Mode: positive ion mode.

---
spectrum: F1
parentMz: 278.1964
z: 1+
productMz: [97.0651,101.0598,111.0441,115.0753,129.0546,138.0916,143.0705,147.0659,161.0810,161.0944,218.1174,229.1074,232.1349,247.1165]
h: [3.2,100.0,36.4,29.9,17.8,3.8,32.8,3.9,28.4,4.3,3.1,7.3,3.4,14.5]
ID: C13H28NO5+; most likely C13H24O5 as [M+NH4]+. No structure assigned. Elutes at 14.0 min.
Assigned peaks: 101.0598 C5H9O2+ (C8H19NO3 lost) | 111.0441 C6H7O2+ (C7H21NO3 lost) | 115.0753 C6H11O2+ (C7H17NO3 lost) | 143.0705 C7H11O3+ (C6H17NO2 lost) | 161.0810 C7H13O4+ (C6H15NO lost)

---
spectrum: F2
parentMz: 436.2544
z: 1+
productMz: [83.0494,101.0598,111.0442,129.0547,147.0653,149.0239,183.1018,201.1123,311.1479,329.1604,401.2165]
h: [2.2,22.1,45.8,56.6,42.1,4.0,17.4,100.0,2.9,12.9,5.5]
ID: [M+NH4]+ of C20H34O9: (AA-BD)2 linear, O=C(O)CCCCC(=O)OCCCCOC(=O)CCCCC(=O)OCCCCO, or an isomer much like it. Class: Hydroxy acids and derivatives. Elutes at 13.8 min.
Chance of each structure for C20H34O9 [M+NH4]+: 0.41 (AA-BD)2 linear, O=C(O)CCCCC(=O)OCCCCOC(=O)CCCCC(=O)OCCCCO | 0.59 other
Assigned peaks: 101.0598 C5H9O2+ | 111.0442 C6H7O2+ | 183.1018 C10H15O3+ | 201.1123 C10H17O4+ | 401.2165 C20H33O8+ (H2O + NH3 lost)

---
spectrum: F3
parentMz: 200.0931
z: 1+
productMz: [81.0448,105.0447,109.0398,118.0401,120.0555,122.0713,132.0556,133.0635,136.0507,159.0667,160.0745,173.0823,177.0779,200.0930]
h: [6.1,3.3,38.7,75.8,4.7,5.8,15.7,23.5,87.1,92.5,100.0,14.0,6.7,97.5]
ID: Ion formula C10H10N5+; adduct and structure open. Elutes at 13.0 min.
Assigned peaks: 81.0448 C4H5N2+ (C6H5N3 lost) | 118.0401 C6H4N3+ (C4H6N2 lost) | 120.0555 C6H6N3+ (C4H4N2 lost) | 122.0713 C6H8N3+ (C4H2N2 lost) | 132.0556 C7H6N3+ (C3H4N2 lost) | 133.0635 C7H7N3+• | 159.0667 C8H7N4+ (C2H3N lost) | 160.0745 C8H8N4+• | 173.0823 C9H9N4+ (HCN lost) | 200.0930 C10H10N5+ precursor

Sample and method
Source given for the study: environmental samples
Acquired on: Q Exactive
Study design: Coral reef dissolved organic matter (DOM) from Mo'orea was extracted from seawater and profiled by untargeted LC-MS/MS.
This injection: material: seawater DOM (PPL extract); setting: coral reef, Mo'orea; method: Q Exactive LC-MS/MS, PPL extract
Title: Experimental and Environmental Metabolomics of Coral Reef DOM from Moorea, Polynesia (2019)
